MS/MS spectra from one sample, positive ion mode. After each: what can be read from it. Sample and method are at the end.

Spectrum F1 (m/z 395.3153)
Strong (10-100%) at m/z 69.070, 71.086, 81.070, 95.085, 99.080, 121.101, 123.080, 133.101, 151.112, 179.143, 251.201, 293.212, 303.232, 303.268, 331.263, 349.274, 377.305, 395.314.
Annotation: Composition C24H43O4+; not identified further. (p = 0.97). Retention 7.8 min.
Peak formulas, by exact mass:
395.314: C24H43O4+ precursor
377.305: C24H41O3+ (H2O lost)
349.274: C22H37O3+ (C2H6O lost)
331.263: C22H35O2+ (C2H8O2 lost)
303.268: C21H35O+ (C3H8O3 lost)
293.212: C18H29O3+ (C6H14O lost)
251.201: C16H27O2+ (C8H16O2 lost)
179.143: C12H19O+
151.112: C10H15O+
133.101: C10H13+
123.080: C8H11O+
121.101: C9H13+
99.080: C6H11O+
95.085: C7H11+
81.070: C6H9+
71.086: C5H11+
69.070: C5H9+

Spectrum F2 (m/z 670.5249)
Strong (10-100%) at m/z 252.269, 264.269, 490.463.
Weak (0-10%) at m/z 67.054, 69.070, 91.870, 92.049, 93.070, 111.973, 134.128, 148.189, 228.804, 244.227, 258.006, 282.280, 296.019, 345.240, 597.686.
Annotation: Lipid: HexCer 18:1;O2/14:1 (C38H71NO8, [M+H]+). Retention 9.1 min.
Peak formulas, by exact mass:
490.463: C32H60NO2+ (C6H12O6 lost)
264.269: C18H34N+
252.269: C17H34N+
244.227: C14H30NO2+
93.070: C7H9+
69.070: C5H9+

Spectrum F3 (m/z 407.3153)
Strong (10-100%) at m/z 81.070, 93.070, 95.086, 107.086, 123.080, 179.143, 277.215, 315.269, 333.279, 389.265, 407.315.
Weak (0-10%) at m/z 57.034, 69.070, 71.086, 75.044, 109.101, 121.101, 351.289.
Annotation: Composition C25H43O4+; not identified further. (p = 0.98). Retention 7.9 min.
Peak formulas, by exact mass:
407.315: C25H43O4+ precursor
351.289: C22H39O3+ (C3H4O lost)
333.279: C22H37O2+ (C3H6O2 lost)
315.269: C22H35O+ (C3H8O3 lost)
179.143: C12H19O+
123.080: C8H11O+
121.101: C9H13+
109.101: C8H13+
107.086: C8H11+
95.086: C7H11+
93.070: C7H9+
81.070: C6H9+
75.044: C3H7O2+
71.086: C5H11+
69.070: C5H9+
57.034: C3H5O+

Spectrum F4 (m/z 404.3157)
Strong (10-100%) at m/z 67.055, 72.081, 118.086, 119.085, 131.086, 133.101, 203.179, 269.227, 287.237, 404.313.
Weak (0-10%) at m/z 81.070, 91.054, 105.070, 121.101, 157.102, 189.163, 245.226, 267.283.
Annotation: C25H42NO3+; most likely C25H41NO3 as [M+H]+. No structure assigned. Class: Carboxylic acids and derivatives. (p = 0.92). Retention 7.7 min.
Peak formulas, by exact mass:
404.313: C25H42NO3+ precursor
287.237: C20H31O+ (C5H11NO2 lost)
269.227: C20H29+ (C5H13NO3 lost)
245.226: C18H29+ (C7H13NO3 lost)
203.179: C15H23+
189.163: C14H21+
157.102: C12H13+
133.101: C10H13+
131.086: C10H11+
121.101: C9H13+
119.085: C9H11+
118.086: C5H12NO2+
105.070: C8H9+
91.054: C7H7+
81.070: C6H9+
72.081: C4H10N+
67.055: C5H7+

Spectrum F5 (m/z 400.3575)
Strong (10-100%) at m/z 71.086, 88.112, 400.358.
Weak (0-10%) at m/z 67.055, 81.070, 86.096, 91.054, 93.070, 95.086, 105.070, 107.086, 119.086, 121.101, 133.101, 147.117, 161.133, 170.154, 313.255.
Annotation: Tentative: *NCCCCC with * = one 22:5 acyl chain (C27H45NO, [M+H]+). The chain is known only by its carbons and double bonds. Retention 8.6 min.
Peak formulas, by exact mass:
400.358: C27H46NO+ precursor
170.154: C10H20NO+
161.133: C12H17+
147.117: C11H15+
133.101: C10H13+
121.101: C9H13+
119.086: C9H11+
107.086: C8H11+
105.070: C8H9+
95.086: C7H11+
93.070: C7H9+
91.054: C7H7+
88.112: C5H14N+
86.096: C5H12N+
81.070: C6H9+
71.086: C5H11+
67.055: C5H7+

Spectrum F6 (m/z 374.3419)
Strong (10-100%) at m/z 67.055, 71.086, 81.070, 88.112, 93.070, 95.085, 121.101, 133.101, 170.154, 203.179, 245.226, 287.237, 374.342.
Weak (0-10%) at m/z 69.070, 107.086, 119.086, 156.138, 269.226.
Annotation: C25H44NO+; most likely C25H43NO as [M+H]+. No structure assigned. Class: Fatty Acyls. (p = 0.95). Retention 8.5 min.
Peak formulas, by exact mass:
374.342: C25H44NO+ precursor
287.237: C20H31O+ (C5H13N lost)
245.226: C18H29+ (C7H15NO lost)
203.179: C15H23+ (C10H21NO lost)
170.154: C10H20NO+
156.138: C9H18NO+
133.101: C10H13+
121.101: C9H13+
119.086: C9H11+
107.086: C8H11+
95.085: C7H11+
93.070: C7H9+
88.112: C5H14N+
81.070: C6H9+
71.086: C5H11+
69.070: C5H9+
67.055: C5H7+
Structure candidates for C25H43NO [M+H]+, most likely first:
CCCCC=CCC=CCC=CCC=CCCCCC(=O)NCCCCC (in silico), p=0.17
something else, p=0.83

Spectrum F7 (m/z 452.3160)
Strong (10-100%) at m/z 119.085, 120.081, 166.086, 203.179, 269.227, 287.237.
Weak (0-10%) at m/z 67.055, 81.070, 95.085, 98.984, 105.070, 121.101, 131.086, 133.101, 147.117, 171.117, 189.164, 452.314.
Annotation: C29H42NO3+; most likely C29H41NO3 as [M+H]+. No structure assigned. Class: Carboxylic acids and derivatives. (p = 0.98). Retention 7.9 min.
Peak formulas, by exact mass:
452.314: C29H42NO3+ precursor
287.237: C20H31O+ (C9H11NO2 lost)
269.227: C20H29+ (C9H13NO3 lost)
203.179: C15H23+
189.164: C14H21+
171.117: C13H15+
166.086: C9H12NO2+
147.117: C11H15+
133.101: C10H13+
131.086: C10H11+
121.101: C9H13+
120.081: C8H10N+
119.085: C9H11+
105.070: C8H9+
95.085: C7H11+
81.070: C6H9+
67.055: C5H7+

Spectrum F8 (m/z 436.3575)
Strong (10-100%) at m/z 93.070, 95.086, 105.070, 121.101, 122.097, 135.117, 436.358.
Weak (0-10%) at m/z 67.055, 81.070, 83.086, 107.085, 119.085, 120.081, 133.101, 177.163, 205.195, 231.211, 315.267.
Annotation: C30H46NO+; most likely C30H45NO as [M+H]+. No structure assigned. Class: Fatty Acyls. (p = 0.95). Retention 8.8 min.
Peak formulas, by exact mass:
436.358: C30H46NO+ precursor
315.267: C22H35O+ (C8H11N lost)
231.211: C17H27+
205.195: C15H25+
177.163: C13H21+
135.117: C10H15+
133.101: C10H13+
122.097: C8H12N+
121.101: C9H13+
120.081: C8H10N+
119.085: C9H11+
107.085: C8H11+
105.070: C8H9+
95.086: C7H11+
93.070: C7H9+
83.086: C6H11+
81.070: C6H9+
67.055: C5H7+

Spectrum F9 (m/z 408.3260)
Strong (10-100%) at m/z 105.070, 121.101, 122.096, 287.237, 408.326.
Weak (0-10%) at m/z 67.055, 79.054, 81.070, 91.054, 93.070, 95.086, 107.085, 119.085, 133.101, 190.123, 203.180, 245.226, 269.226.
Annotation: C28H42NO+; most likely C28H41NO as [M+H]+. No structure assigned. Class: Fatty Acyls. (p = 0.96). Retention 8.4 min.
Peak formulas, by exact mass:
408.326: C28H42NO+ precursor
287.237: C20H31O+ (C8H11N lost)
269.226: C20H29+ (C8H13NO lost)
245.226: C18H29+ (C10H13NO lost)
203.180: C15H23+
190.123: C12H16NO+
133.101: C10H13+
122.096: C8H12N+
121.101: C9H13+
119.085: C9H11+
107.085: C8H11+
105.070: C8H9+
95.086: C7H11+
93.070: C7H9+
91.054: C7H7+
81.070: C6H9+
79.054: C6H7+
67.055: C5H7+

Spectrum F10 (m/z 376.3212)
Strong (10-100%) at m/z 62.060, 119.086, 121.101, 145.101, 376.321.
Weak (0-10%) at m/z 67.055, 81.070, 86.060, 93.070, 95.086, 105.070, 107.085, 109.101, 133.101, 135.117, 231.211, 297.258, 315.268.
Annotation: N-acylethanolamine; NAE 22:4; C24H41NO2; [M+H]+. Retention 7.5 min.
Peak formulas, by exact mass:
376.321: C24H42NO2+ precursor
315.268: C22H35O+ (C2H7NO lost)
297.258: C22H33+ (C2H9NO2 lost)
231.211: C17H27+ (C7H15NO2 lost)
145.101: C11H13+
135.117: C10H15+
133.101: C10H13+
121.101: C9H13+
119.086: C9H11+
109.101: C8H13+
107.085: C8H11+
105.070: C8H9+
95.086: C7H11+
93.070: C7H9+
86.060: C4H8NO+
81.070: C6H9+
67.055: C5H7+
62.060: C2H8NO+

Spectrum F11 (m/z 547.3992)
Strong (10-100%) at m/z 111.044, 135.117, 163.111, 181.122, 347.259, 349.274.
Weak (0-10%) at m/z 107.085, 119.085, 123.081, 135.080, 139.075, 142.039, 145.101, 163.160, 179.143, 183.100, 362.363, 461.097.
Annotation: Tentative composition C33H55O6+. (p = 0.76). Retention 7.7 min.
Peak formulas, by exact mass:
349.274: C22H37O3+ (C11H18O3 lost)
347.259: C22H35O3+
181.122: C11H17O2+
179.143: C12H19O+
163.111: C11H15O+
145.101: C11H13+
139.075: C8H11O2+
135.117: C10H15+
135.080: C9H11O+
123.081: C8H11O+
119.085: C9H11+
111.044: C6H7O2+
107.085: C8H11+

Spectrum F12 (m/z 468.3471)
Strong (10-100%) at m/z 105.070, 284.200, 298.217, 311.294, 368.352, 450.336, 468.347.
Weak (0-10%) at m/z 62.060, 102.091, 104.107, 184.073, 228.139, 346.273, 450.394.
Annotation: Tentative composition C30H46NO3+. (p = 0.86). Retention 8.1 min.
Peak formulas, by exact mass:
468.347: C30H46NO3+ precursor
450.336: C30H44NO2+ (H2O lost)
346.273: C22H36NO2+ (C8H10O lost)
311.294: C20H39O2+ (C10H7NO lost)
298.217: C20H28NO+ (C10H18O2 lost)
284.200: C19H26NO+ (C11H20O2 lost)
228.139: C15H18NO+
105.070: C8H9+
62.060: C2H8NO+

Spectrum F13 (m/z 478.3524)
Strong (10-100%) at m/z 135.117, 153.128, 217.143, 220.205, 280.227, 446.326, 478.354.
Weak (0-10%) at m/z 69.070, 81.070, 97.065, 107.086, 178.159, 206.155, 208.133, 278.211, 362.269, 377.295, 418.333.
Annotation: C28H48NO5+; most likely C28H47NO5 as [M+H]+. No structure assigned. (p = 0.73). Retention 8.0 min.
Peak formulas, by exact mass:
478.354: C28H48NO5+ precursor
446.326: C27H44NO4+ (CH4O lost)
418.333: C26H44NO3+ (C2H4O2 lost)
362.269: C22H36NO3+ (C6H12O2 lost)
280.227: C17H30NO2+ (C11H18O3 lost)
278.211: C17H28NO2+
220.205: C15H26N+
217.143: C11H21O4+
208.133: C12H18NO2+
178.159: C12H20N+
153.128: C10H17O+
135.117: C10H15+
107.086: C8H11+
97.065: C6H9O+
81.070: C6H9+
69.070: C5H9+

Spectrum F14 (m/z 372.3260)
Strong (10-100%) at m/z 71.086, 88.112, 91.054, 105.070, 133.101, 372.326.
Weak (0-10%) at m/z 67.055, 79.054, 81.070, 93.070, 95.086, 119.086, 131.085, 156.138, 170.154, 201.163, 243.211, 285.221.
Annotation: Composition C25H42NO+; not identified further. Class: Fatty Acyls. (p = 1.00). Retention 8.2 min.
Peak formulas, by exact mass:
372.326: C25H42NO+ precursor
285.221: C20H29O+ (C5H13N lost)
243.211: C18H27+ (C7H15NO lost)
201.163: C15H21+ (C10H21NO lost)
170.154: C10H20NO+
156.138: C9H18NO+
133.101: C10H13+
131.085: C10H11+
119.086: C9H11+
105.070: C8H9+
95.086: C7H11+
93.070: C7H9+
91.054: C7H7+
88.112: C5H14N+
81.070: C6H9+
79.054: C6H7+
71.086: C5H11+
67.055: C5H7+
Structure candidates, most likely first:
amylamine-C20:5, CCC=CCC=CCC=CCC=CCC=CCCCC(=O)NCCCCC as [M+H]+, p=0.07
CCCCCNC(=O)CCCC=CCC=CCC=CC=CC(O)CCCCC as [M+H-H2O]+ (in silico), p=0.06
something else, p=0.87

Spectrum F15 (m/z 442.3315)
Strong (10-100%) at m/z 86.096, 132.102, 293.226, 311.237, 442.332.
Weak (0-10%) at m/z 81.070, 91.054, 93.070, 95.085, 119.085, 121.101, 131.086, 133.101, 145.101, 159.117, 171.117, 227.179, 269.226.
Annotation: C28H44NO3+; most likely C28H43NO3 as [M+H]+. No structure assigned. Class: Carboxylic acids and derivatives. (p = 0.94). Retention 7.8 min.
Peak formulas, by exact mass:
442.332: C28H44NO3+ precursor
311.237: C22H31O+ (C6H13NO2 lost)
293.226: C22H29+ (C6H15NO3 lost)
269.226: C20H29+ (C8H15NO3 lost)
227.179: C17H23+
171.117: C13H15+
159.117: C12H15+
145.101: C11H13+
133.101: C10H13+
132.102: C6H14NO2+
131.086: C10H11+
121.101: C9H13+
119.085: C9H11+
95.085: C7H11+
93.070: C7H9+
91.054: C7H7+
86.096: C5H12N+
81.070: C6H9+

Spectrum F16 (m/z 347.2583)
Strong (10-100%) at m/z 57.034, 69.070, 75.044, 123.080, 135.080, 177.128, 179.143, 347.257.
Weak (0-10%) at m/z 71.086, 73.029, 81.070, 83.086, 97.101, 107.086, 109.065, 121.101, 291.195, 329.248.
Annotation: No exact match. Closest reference: FA 18:3;O2 ([M+H-H2O]+ 293.2111), shifted by +54.0470 (+C4H6). (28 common, 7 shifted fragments) That gives C22H35O3+. Treat the relationship as a lead only. Co-elutes with F11, which gives this ion as a fragment: possibly formed in the source. Retention 7.7 min.
Peak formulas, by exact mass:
347.257: C22H35O3+ precursor
329.248: C22H33O2+ (H2O lost)
179.143: C12H19O+ (C10H16O2 lost)
177.128: C12H17O+ (C10H18O2 lost)
135.080: C9H11O+
123.080: C8H11O+
121.101: C9H13+
109.065: C7H9O+
107.086: C8H11+
97.101: C7H13+
83.086: C6H11+
81.070: C6H9+
69.070: C5H9+
57.034: C3H5O+

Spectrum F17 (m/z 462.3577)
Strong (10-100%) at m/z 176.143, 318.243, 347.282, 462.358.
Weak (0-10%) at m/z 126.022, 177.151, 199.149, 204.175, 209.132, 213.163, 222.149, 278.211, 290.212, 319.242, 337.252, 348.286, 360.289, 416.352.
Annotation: Tentative composition C28H48NO4+. (p = 0.65). Retention 8.1 min.
Peak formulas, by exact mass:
462.358: C28H48NO4+ precursor
416.352: C27H46NO2+ (CH2O2 lost)
360.289: C23H38NO2+ (C5H10O2 lost)
347.282: C22H37NO2+•
318.243: C20H32NO2+ (C8H16O2 lost)
290.212: C18H28NO2+ (C10H20O2 lost)
278.211: C17H28NO2+ (C11H20O2 lost)
222.149: C13H20NO2+
209.132: C16H17+
204.175: C14H22N+
199.149: C15H19+
177.151: C12H19N+•
176.143: C12H18N+

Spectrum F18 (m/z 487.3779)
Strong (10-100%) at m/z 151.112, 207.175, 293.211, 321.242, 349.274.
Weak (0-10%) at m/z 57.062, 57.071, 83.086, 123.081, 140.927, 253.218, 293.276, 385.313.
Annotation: Tentative composition C31H51O4+. (p = 0.76). Retention 9.4 min.
Peak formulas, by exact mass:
349.274: C22H37O3+ (C9H14O lost)
321.242: C20H33O3+ (C11H18O lost)
293.211: C18H29O3+ (C13H22O lost)
207.175: C14H23O+
151.112: C10H15O+
123.081: C8H11O+
83.086: C6H11+
57.071: C4H9+

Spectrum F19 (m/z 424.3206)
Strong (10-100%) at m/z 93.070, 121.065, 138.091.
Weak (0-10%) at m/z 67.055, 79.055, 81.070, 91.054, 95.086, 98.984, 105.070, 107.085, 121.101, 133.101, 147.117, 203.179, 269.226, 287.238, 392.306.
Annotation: Composition C28H42NO2+; not identified further. Class: Phenols. (p = 1.00). Retention 7.7 min.
Peak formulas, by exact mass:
287.238: C20H31O+ (C8H11NO lost)
269.226: C20H29+ (C8H13NO2 lost)
203.179: C15H23+
147.117: C11H15+
138.091: C8H12NO+
133.101: C10H13+
121.101: C9H13+
121.065: C8H9O+
107.085: C8H11+
105.070: C8H9+
95.086: C7H11+
93.070: C7H9+
91.054: C7H7+
81.070: C6H9+
79.055: C6H7+
67.055: C5H7+

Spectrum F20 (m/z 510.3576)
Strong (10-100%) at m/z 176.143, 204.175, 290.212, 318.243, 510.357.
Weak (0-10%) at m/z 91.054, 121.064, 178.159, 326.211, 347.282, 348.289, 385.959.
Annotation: Tentative composition C32H48NO4+. (p = 0.72). Retention 8.5 min.
Peak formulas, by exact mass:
510.357: C32H48NO4+ precursor
348.289: C22H38NO2+ (C10H10O2 lost)
347.282: C22H37NO2+•
326.211: C21H28NO2+ (C11H20O2 lost)
318.243: C20H32NO2+ (C12H16O2 lost)
290.212: C18H28NO2+
204.175: C14H22N+
178.159: C12H20N+
176.143: C12H18N+
121.064: C8H9O+
91.054: C7H7+
Structure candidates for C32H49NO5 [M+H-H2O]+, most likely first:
COc1ccc(CNC(=O)CCC(C)C2CCC3C4C(O)CC5CC(O)CCC5(C)C4CC(O)C23C)cc1, p=0.09
COc1ccccc1CNC(=O)CCC(C)C1CCC2C3C(O)CC4CC(O)CCC4(C)C3CC(O)C12C, p=0.03
something else, p=0.88

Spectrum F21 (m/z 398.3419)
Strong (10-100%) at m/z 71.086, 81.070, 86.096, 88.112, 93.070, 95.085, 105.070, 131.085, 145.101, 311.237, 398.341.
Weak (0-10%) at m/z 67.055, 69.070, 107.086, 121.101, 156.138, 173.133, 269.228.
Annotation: [M+H]+ of C27H43NO. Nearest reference: *NCCCCC with * = one 22:6 acyl chain; the fit is partial. Retention 8.5 min.
Peak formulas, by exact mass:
398.341: C27H44NO+ precursor
173.133: C13H17+
156.138: C9H18NO+
145.101: C11H13+
131.085: C10H11+
121.101: C9H13+
107.086: C8H11+
105.070: C8H9+
95.085: C7H11+
93.070: C7H9+
88.112: C5H14N+
86.096: C5H12N+
81.070: C6H9+
71.086: C5H11+
69.070: C5H9+
67.055: C5H7+

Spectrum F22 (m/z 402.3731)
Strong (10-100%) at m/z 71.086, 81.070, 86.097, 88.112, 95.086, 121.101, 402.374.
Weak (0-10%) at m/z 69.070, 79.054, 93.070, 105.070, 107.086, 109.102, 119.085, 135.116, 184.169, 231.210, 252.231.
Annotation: C27H48NO+; most likely C27H47NO as [M+H]+. No structure assigned. (p = 0.89). Retention 8.9 min.
Peak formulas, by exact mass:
402.374: C27H48NO+ precursor
231.210: C17H27+ (C10H21NO lost)
184.169: C11H22NO+
135.116: C10H15+
121.101: C9H13+
119.085: C9H11+
109.102: C8H13+
107.086: C8H11+
105.070: C8H9+
95.086: C7H11+
93.070: C7H9+
88.112: C5H14N+
86.097: C5H12N+
81.070: C6H9+
79.054: C6H7+
71.086: C5H11+
69.070: C5H9+
Structure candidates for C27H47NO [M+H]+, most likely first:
CCC=CCC=CCC=CCC=CCCCCCCCCC(=O)NCCCCC (in silico), p=0.16
something else, p=0.84

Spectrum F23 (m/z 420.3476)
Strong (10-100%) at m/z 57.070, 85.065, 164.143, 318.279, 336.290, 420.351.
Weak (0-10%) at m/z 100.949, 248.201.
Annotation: C26H46NO3+; most likely C26H45NO3 as [M+H]+. No structure assigned. (p = 0.90). Retention 8.5 min.
Peak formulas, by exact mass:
420.351: C26H46NO3+ precursor
336.290: C21H38NO2+ (C5H8O lost)
318.279: C21H36NO+ (C5H10O2 lost)
248.201: C16H26NO+ (C10H20O2 lost)
164.143: C11H18N+
85.065: C5H9O+
57.070: C4H9+

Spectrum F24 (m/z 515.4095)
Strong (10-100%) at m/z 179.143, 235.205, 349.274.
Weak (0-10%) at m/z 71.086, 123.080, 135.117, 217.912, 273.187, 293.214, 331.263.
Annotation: Tentative composition C33H55O4+. (p = 0.66). Retention 9.7 min.
Peak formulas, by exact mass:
349.274: C22H37O3+ (C11H18O lost)
235.205: C16H27O+
179.143: C12H19O+
135.117: C10H15+
71.086: C5H11+

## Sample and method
Source given for the study: environmental samples
Mass spectrometer: Q Exactive
Method: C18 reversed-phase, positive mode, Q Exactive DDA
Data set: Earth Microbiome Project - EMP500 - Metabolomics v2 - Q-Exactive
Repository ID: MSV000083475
